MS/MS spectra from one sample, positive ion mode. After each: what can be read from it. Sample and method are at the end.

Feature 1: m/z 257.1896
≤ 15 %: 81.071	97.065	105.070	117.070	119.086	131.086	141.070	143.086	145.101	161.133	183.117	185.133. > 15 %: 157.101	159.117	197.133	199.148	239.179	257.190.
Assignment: Level 3: related to the [M+H-H2O]+ ion of Dehydroepiandrosterone, CC12CCC3C(CC=C4CC(O)CCC43C)C1CCC2=O, with -CH2 (-14.0157 Da). That gives C18H25O+. The link is tentative. RT = 3.5 min.
Fragment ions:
  257.190: C18H25O+ (precursor)
  239.179: C18H23+ loss of H2O
  199.148: C15H19+ loss of C3H6O
  197.133: C15H17+ loss of C3H8O
  185.133: C14H17+ loss of C4H8O
  183.117: C14H15+ loss of C4H10O
  161.133: C12H17+ loss of C6H8O
  159.117: C12H15+ loss of C6H10O
  157.101: C12H13+
  145.101: C11H13+
  143.086: C11H11+
  141.070: C11H9+
  131.086: C10H11+
  119.086: C9H11+
  117.070: C9H9+
  105.070: C8H9+
  97.065: C6H9O+
  81.071: C6H9+

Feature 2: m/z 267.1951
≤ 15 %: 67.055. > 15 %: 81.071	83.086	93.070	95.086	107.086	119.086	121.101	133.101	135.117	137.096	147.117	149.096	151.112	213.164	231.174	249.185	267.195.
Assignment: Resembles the [M+H-2H2O]+ spectrum of FA 18:2;O3 (m/z 293.2111); the precursor differs by -C2H2. Ion formula C16H27O3+. Treat the relationship as a lead only. RT = 3.9 min.
Fragment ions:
  267.195: C16H27O3+ (precursor)
  249.185: C16H25O2+ loss of H2O
  231.174: C16H23O+ loss of 2 H2O
  213.164: C16H21+ loss of 3 H2O
  151.112: C10H15O+
  149.096: C10H13O+
  147.117: C11H15+
  137.096: C9H13O+
  135.117: C10H15+
  133.101: C10H13+
  121.101: C9H13+
  119.086: C9H11+
  107.086: C8H11+
  95.086: C7H11+
  93.070: C7H9+
  83.086: C6H11+
  81.071: C6H9+
  67.055: C5H7+

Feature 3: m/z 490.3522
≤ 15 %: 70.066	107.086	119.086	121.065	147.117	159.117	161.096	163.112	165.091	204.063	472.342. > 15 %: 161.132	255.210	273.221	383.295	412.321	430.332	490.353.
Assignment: The ion is C29H48NO5+. Likely class: Steroids and steroid derivatives. RT = 3.8 min.
Fragment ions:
  490.353: C29H48NO5+ (precursor)
  472.342: C29H46NO4+ loss of H2O
  430.332: C27H44NO3+ loss of C2H4O2
  412.321: C27H42NO2+ loss of C2H6O3
  383.295: C26H39O2+
  273.221: C19H29O+
  255.210: C19H27+
  165.091: C10H13O2+
  163.112: C11H15O+
  161.132: C12H17+
  161.096: C11H13O+
  159.117: C12H15+
  147.117: C11H15+
  121.065: C8H9O+
  119.086: C9H11+
  107.086: C8H11+
  70.066: C4H8N+

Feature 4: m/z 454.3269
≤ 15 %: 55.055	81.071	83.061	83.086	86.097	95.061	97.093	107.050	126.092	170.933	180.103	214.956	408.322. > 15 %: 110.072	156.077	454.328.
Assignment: The ion is C24H44N3O5+. RT = 3.7 min.
Fragment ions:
  454.328: C24H44N3O5+ (precursor)
  408.322: C23H42N3O3+ loss of CH2O2
  180.103: C10H14NO2+
  156.077: C6H10N3O2+
  126.092: C7H12NO+
  110.072: C5H8N3+
  107.050: C7H7O+
  95.061: C5H7N2+
  86.097: C5H12N+
  83.086: C6H11+
  83.061: C4H7N2+
  81.071: C6H9+
  55.055: C4H7+

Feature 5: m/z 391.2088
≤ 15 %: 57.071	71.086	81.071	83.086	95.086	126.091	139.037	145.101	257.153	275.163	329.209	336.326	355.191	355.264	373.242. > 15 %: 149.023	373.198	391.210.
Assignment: C20H32NaO6+; most likely C20H32O6 as [M+Na]+. No structure assigned. Likely class: Fatty Acyls. RT = 3.7 min.
Fragment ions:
  391.210: C20H32NaO6+ (precursor)
  373.198: C20H30NaO5+ loss of H2O
  329.209: C19H30NaO3+ loss of CH2O3
  275.163: C15H24NaO3+
  257.153: C15H22NaO2+
  149.023: C8H5O3+
  145.101: C11H13+
  139.037: C5H8NaO3+
  83.086: C6H11+
  81.071: C6H9+
  71.086: C5H11+
  57.071: C4H9+

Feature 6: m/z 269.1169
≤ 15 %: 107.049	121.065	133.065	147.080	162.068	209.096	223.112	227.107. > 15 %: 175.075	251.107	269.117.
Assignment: The ion is C17H17O3+. RT = 3.6 min.
Fragment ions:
  269.117: C17H17O3+ (precursor)
  251.107: C17H15O2+ loss of H2O
  175.075: C11H11O2+ loss of C6H6O
  133.065: C9H9O+
  121.065: C8H9O+
  107.049: C7H7O+

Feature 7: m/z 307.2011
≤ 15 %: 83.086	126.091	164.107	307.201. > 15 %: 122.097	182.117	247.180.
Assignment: Tentative composition C17H27N2O3+. RT = 3.6 min.
Fragment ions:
  307.201: C17H27N2O3+ (precursor)
  247.180: C15H23N2O+ loss of C2H4O2
  182.117: C10H16NO2+
  164.107: C10H14NO+
  126.091: C7H12NO+
  122.097: C8H12N+
  83.086: C6H11+

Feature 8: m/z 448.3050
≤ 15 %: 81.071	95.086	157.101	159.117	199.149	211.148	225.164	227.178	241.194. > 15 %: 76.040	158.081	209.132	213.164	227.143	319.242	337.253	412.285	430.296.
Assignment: [M+H-H2O]+ of glycocholic acid (C26H43NO6); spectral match. CC(CCC(=O)NCC(=O)O)C1CCC2C3C(O)CC4CC(O)CCC4(C)C3CC(O)C12C. Belongs to Steroids and steroid derivatives. RT = 3.9 min.
Fragment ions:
  430.296: C26H40NO4+ loss of H2O
  412.285: C26H38NO3+ loss of 2 H2O
  337.253: C24H33O+
  319.242: C24H31+
  227.143: C16H19O+
  225.164: C17H21+
  213.164: C16H21+
  211.148: C16H19+
  209.132: C16H17+
  199.149: C15H19+
  159.117: C12H15+
  158.081: C7H12NO3+ (piece *C(C)CCC(=O)NCC(=O)O)
  157.101: C12H13+
  95.086: C7H11+
  81.071: C6H9+
  76.040: C2H6NO2+

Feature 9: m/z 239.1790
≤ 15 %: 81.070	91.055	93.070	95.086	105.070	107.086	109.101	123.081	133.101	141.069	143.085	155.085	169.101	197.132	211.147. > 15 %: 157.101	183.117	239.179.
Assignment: The ion is C18H23+. RT = 3.5 min.
Fragment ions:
  239.179: C18H23+ (precursor)
  197.132: C15H17+ loss of C3H6
  183.117: C14H15+ loss of C4H8
  169.101: C13H13+ loss of C5H10
  157.101: C12H13+ loss of C6H10
  155.085: C12H11+ loss of C6H12
  143.085: C11H11+ loss of C7H12
  141.069: C11H9+ loss of C7H14
  133.101: C10H13+
  109.101: C8H13+
  107.086: C8H11+
  105.070: C8H9+
  95.086: C7H11+
  93.070: C7H9+
  91.055: C7H7+
  81.070: C6H9+

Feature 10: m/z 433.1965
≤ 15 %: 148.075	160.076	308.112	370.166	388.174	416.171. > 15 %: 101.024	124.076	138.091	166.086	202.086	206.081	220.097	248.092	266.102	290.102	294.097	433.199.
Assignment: The ion is C22H29N2O7+. RT = 3.6 min.
Fragment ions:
  433.199: C22H29N2O7+ (precursor)
  416.171: C22H26NO7+ loss of NH3
  370.166: C21H24NO5+ loss of CH5NO2
  308.112: C15H18NO6+
  294.097: C14H16NO6+
  290.102: C15H16NO5+
  266.102: C13H16NO5+
  248.092: C13H14NO4+
  220.097: C12H14NO3+
  206.081: C11H12NO3+
  202.086: C12H12NO2+
  166.086: C9H12NO2+
  160.076: C10H10NO+
  148.075: C9H10NO+
  138.091: C8H12NO+
  124.076: C7H10NO+
  101.024: C4H5O3+

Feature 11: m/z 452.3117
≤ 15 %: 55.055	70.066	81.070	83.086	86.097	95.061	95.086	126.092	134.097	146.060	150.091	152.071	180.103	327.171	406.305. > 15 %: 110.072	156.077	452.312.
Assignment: C24H42N3O5+; most likely C24H41N3O5 as [M+H]+. No structure assigned. Likely class: Carboxylic acids and derivatives. RT = 3.4 min.
Chance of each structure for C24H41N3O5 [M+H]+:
  O=C(O)CCCCCCCCCCCCCCCCC(=O)NC(Cc1cnc[nH]1)C(=O)O (in silico): 0.09
  O=C(CCCCCCCC1OC1CCCCCCCCO)NC(Cc1cnc[nH]1)C(=O)O (in silico): 0.07
  other: 0.84
Fragment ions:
  452.312: C24H42N3O5+ (precursor)
  406.305: C23H40N3O3+ loss of CH2O2
  180.103: C10H14NO2+
  156.077: C6H10N3O2+
  152.071: C8H10NO2+
  150.091: C9H12NO+
  146.060: C9H8NO+
  134.097: C9H12N+
  126.092: C7H12NO+
  110.072: C5H8N3+
  95.086: C7H11+
  95.061: C5H7N2+
  86.097: C5H12N+
  83.086: C6H11+
  81.070: C6H9+
  70.066: C4H8N+
  55.055: C4H7+

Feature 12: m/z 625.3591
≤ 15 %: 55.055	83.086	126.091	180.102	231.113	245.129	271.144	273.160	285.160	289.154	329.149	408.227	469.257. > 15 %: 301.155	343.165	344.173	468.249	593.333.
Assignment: C34H49N4O7+; most likely C34H48N4O7 as [M+H]+. No structure assigned. Likely class: Tetrapyrroles and derivatives. RT = 3.4 min.
Fragment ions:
  593.333: C33H45N4O6+ loss of CH4O
  468.249: C26H34N3O5+
  344.173: C19H24N2O4+•
  343.165: C19H23N2O4+
  329.149: C18H21N2O4+
  301.155: C17H21N2O3+
  289.154: C16H21N2O3+
  285.160: C17H21N2O2+
  231.113: C13H15N2O2+
  180.102: C10H14NO2+
  126.091: C7H12NO+
  83.086: C6H11+
  55.055: C4H7+

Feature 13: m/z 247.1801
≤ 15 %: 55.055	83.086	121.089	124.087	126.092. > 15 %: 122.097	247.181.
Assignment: The ion is C15H23N2O+. RT = 3.6 min.
Fragment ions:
  247.181: C15H23N2O+ (precursor)
  126.092: C7H12NO+
  122.097: C8H12N+
  83.086: C6H11+
  55.055: C4H7+

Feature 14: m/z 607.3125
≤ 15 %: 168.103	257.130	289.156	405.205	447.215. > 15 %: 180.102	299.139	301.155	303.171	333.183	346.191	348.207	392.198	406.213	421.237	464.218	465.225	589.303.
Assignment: C33H43N4O7+; most likely C33H42N4O7 as [M+H]+. No structure assigned. Likely class: Tetrapyrroles and derivatives. RT = 3.8 min.
Fragment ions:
  589.303: C33H41N4O6+ loss of H2O
  465.225: C26H31N3O5+•
  464.218: C26H30N3O5+
  447.215: C23H31N2O7+
  406.213: C24H28N3O3+
  392.198: C23H26N3O3+
  348.207: C22H26N3O+
  346.191: C22H24N3O+
  333.183: C21H23N3O+•
  303.171: C17H23N2O3+
  301.155: C17H21N2O3+
  299.139: C17H19N2O3+
  289.156: C16H21N2O3+
  257.130: C15H17N2O2+
  180.102: C10H14NO2+
  168.103: C9H14NO2+

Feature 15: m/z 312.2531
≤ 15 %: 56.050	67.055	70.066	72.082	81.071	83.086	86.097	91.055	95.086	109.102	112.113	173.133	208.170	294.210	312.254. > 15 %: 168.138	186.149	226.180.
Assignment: The ion is C18H34NO3+. RT = 3.7 min.
Fragment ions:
  312.254: C18H34NO3+ (precursor)
  226.180: C13H24NO2+ loss of C5H10O
  208.170: C13H22NO+
  186.149: C10H20NO2+
  168.138: C10H18NO+
  86.097: C5H12N+
  81.071: C6H9+
  72.082: C4H10N+
  56.050: C3H6N+

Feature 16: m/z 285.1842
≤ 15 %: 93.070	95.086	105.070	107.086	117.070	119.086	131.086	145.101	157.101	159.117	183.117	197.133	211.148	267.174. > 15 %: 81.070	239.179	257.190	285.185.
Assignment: The ion is C19H25O2+. RT = 3.5 min.
Fragment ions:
  285.185: C19H25O2+ (precursor)
  267.174: C19H23O+ loss of H2O
  257.190: C18H25O+ loss of CO
  239.179: C18H23+ loss of CH2O2
  211.148: C16H19+ loss of C3H6O2
  197.133: C15H17+ loss of C4H8O2
  183.117: C14H15+
  159.117: C12H15+
  157.101: C12H13+
  145.101: C11H13+
  131.086: C10H11+
  119.086: C9H11+
  117.070: C9H9+
  107.086: C8H11+
  105.070: C8H9+
  95.086: C7H11+
  93.070: C7H9+
  81.070: C6H9+

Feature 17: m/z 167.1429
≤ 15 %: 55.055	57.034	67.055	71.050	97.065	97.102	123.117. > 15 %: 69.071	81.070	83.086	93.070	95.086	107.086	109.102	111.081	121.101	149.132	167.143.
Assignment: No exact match. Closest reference: 12-Hydroxy lauric acid, O=C(O)CCCCCCCCCCCO ([M+H-2H2O]+ 181.1587), shifted by -14.0157 (-CH2). That gives C11H19O+. RT = 3.9 min.
Fragment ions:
  167.143: C11H19O+ (precursor)
  149.132: C11H17+ loss of H2O
  123.117: C9H15+ loss of C2H4O
  121.101: C9H13+ loss of C2H6O
  111.081: C7H11O+ loss of C4H8
  109.102: C8H13+ loss of C3H6O
  107.086: C8H11+ loss of C3H8O
  97.102: C7H13+ loss of C4H6O
  97.065: C6H9O+ loss of C5H10
  95.086: C7H11+ loss of C4H8O
  93.070: C7H9+ loss of C4H10O
  83.086: C6H11+ loss of C5H8O
  81.070: C6H9+ loss of C5H10O
  71.050: C4H7O+ loss of C7H12
  69.071: C5H9+ loss of C6H10O
  67.055: C5H7+
  57.034: C3H5O+
  55.055: C4H7+

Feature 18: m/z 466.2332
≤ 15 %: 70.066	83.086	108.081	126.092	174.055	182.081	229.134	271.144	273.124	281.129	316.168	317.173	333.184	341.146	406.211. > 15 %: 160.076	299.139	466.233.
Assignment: The ion is C26H32N3O5+. RT = 3.8 min.
Fragment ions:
  466.233: C26H32N3O5+ (precursor)
  299.139: C17H19N2O3+
  174.055: C10H8NO2+
  160.076: C10H10NO+

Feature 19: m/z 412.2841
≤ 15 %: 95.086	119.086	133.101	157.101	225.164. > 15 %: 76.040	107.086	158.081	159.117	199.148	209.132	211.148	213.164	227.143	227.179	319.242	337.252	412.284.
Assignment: The ion is C26H38NO3+. Likely class: Steroids and steroid derivatives. Possibly formed in the source. RT = 3.9 min.
Fragment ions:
  412.284: C26H38NO3+ (precursor)
  337.252: C24H33O+ loss of C2H5NO2
  319.242: C24H31+ loss of C2H7NO3
  227.143: C16H19O+
  225.164: C17H21+
  213.164: C16H21+
  211.148: C16H19+
  209.132: C16H17+
  199.148: C15H19+
  159.117: C12H15+
  158.081: C7H12NO3+
  157.101: C12H13+
  133.101: C10H13+
  119.086: C9H11+
  107.086: C8H11+
  95.086: C7H11+
  76.040: C2H6NO2+

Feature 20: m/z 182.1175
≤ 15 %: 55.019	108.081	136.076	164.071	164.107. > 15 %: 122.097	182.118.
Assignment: The ion is C10H16NO2+. RT = 3.6 min.
Fragment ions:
  182.118: C10H16NO2+ (precursor)
  164.107: C10H14NO+ loss of H2O
  136.076: C8H10NO+ loss of C2H6O
  122.097: C8H12N+ loss of C2H4O2

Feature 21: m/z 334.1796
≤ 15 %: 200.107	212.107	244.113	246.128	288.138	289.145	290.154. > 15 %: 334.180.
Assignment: Formula only (level 4): C22H23NO2, [M+H]+. RT = 3.6 min.
Fragment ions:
  334.180: C22H24NO2+ (precursor)
  290.154: C20H20NO+ loss of C2H4O
  289.145: C20H19NO+•
  288.138: C20H18NO+ loss of C2H6O
  246.128: C18H16N+ loss of C4H8O2
  244.113: C18H14N+ loss of C4H10O2
  200.107: C13H14NO+

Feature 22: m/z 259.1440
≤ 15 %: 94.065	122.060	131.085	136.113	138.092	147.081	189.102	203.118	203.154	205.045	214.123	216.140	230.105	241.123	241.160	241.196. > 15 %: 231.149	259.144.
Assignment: The ion is C15H19N2O2+. RT = 3.5 min.
Fragment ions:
  259.144: C15H19N2O2+ (precursor)
  231.149: C14H19N2O+ loss of CO
  214.123: C14H16NO+ loss of CH3NO
  203.118: C12H15N2O+ loss of C3H4O
  189.102: C11H13N2O+ loss of C4H6O
  136.113: C9H14N+
  122.060: C7H8NO+
  94.065: C6H8N+

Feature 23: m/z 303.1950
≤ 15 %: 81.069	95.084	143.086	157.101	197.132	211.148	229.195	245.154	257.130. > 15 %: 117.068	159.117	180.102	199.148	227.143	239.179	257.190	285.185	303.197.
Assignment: The ion is C19H27O3+. RT = 3.5 min.
Fragment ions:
  303.197: C19H27O3+ (precursor)
  285.185: C19H25O2+ loss of H2O
  257.190: C18H25O+ loss of CH2O2
  245.154: C16H21O2+ loss of C3H6O
  239.179: C18H23+ loss of CH2O2 + H2O
  229.195: C17H25+ loss of C2H2O3
  227.143: C16H19O+ loss of C3H8O2
  211.148: C16H19+ loss of C3H8O3
  199.148: C15H19+
  197.132: C15H17+
  159.117: C12H15+
  157.101: C12H13+
  143.086: C11H11+

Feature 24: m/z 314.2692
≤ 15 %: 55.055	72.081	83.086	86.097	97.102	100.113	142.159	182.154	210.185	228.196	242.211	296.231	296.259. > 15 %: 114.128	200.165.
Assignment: The ion is C18H36NO3+. RT = 3.8 min.
Fragment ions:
  228.196: C13H26NO2+ loss of C5H10O
  210.185: C13H24NO+
  200.165: C11H22NO2+
  182.154: C11H20NO+
  114.128: C7H16N+
  86.097: C5H12N+
  72.081: C4H10N+

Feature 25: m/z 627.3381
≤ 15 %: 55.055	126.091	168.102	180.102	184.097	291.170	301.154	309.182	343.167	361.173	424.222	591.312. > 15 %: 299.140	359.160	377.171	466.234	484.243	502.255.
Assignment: C33H47N4O8+; most likely C33H46N4O8 as [M+H]+. No structure assigned. Likely class: Tetrapyrroles and derivatives. RT = 3.8 min.
Fragment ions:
  502.255: C26H36N3O7+
  466.234: C26H32N3O5+
  424.222: C24H30N3O4+
  377.171: C19H25N2O6+
  361.173: C14H25N4O7+
  359.160: C19H23N2O5+
  343.167: C19H23N2O4+
  309.182: C16H25N2O4+
  301.154: C17H21N2O3+
  299.140: C17H19N2O3+
  291.170: C16H23N2O3+
  184.097: C9H14NO3+
  180.102: C10H14NO2+
  168.102: C9H14NO2+
  126.091: C7H12NO+
  55.055: C4H7+

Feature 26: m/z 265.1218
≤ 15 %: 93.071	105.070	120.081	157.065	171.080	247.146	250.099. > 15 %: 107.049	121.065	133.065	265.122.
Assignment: The ion is C18H17O2+. RT = 3.5 min.
Fragment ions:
  265.122: C18H17O2+ (precursor)
  171.080: C12H11O+ loss of C6H6O
  157.065: C11H9O+
  133.065: C9H9O+
  121.065: C8H9O+
  107.049: C7H7O+

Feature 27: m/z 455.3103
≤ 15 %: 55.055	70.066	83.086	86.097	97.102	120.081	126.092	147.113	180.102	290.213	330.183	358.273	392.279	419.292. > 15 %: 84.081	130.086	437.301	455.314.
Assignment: The ion is C24H43N2O6+. RT = 3.4 min.
Fragment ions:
  455.314: C24H43N2O6+ (precursor)
  437.301: C24H41N2O5+ loss of H2O
  419.292: C24H39N2O4+ loss of 2 H2O
  392.279: C23H38NO4+ loss of CH5NO2
  358.273: C23H36NO2+ loss of CH7NO4
  290.213: C18H28NO2+
  180.102: C10H14NO2+
  147.113: C6H15N2O2+
  130.086: C6H12NO2+
  126.092: C7H12NO+
  120.081: C8H10N+
  97.102: C7H13+
  86.097: C5H12N+
  84.081: C5H10N+
  83.086: C6H11+
  70.066: C4H8N+
  55.055: C4H7+

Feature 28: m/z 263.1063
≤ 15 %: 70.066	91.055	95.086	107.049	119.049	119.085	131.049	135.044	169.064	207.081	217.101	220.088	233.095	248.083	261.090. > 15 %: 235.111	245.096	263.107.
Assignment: The ion is C18H15O2+. RT = 3.7 min.
Fragment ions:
  263.107: C18H15O2+ (precursor)
  248.083: C17H12O2+•
  245.096: C18H13O+ loss of H2O
  235.111: C17H15O+ loss of CO
  217.101: C17H13+ loss of CH2O2
  207.081: C15H11O+ loss of C3H4O
  135.044: C8H7O2+
  131.049: C9H7O+
  119.049: C8H7O+
  107.049: C7H7O+
  91.055: C7H7+

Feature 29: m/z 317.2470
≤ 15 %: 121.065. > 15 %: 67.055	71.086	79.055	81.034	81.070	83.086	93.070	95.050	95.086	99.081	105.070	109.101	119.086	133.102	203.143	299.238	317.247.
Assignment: The ion is C21H33O2+. RT = 3.6 min.
Chance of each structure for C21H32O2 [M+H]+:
  CCCCCC(=O)C=CC=CCCCCCCCc1ccco1 (in silico): 0.11
  other: 0.89
Fragment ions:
  317.247: C21H33O2+ (precursor)
  299.238: C21H31O+ loss of H2O
  203.143: C14H19O+
  133.102: C10H13+
  121.065: C8H9O+
  119.086: C9H11+
  109.101: C8H13+
  105.070: C8H9+
  99.081: C6H11O+
  95.086: C7H11+
  95.050: C6H7O+
  93.070: C7H9+
  83.086: C6H11+
  81.070: C6H9+
  81.034: C5H5O+
  79.055: C6H7+
  71.086: C5H11+
  67.055: C5H7+

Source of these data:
Source: Homo sapiens
Mass spectrometer: Q Exactive
Clinical group: rheumatoid arthritis
Treatment: anti-inflammatory diet
Material: feces
Time: visit T1
Extract: methanol-water (1:1)
Method: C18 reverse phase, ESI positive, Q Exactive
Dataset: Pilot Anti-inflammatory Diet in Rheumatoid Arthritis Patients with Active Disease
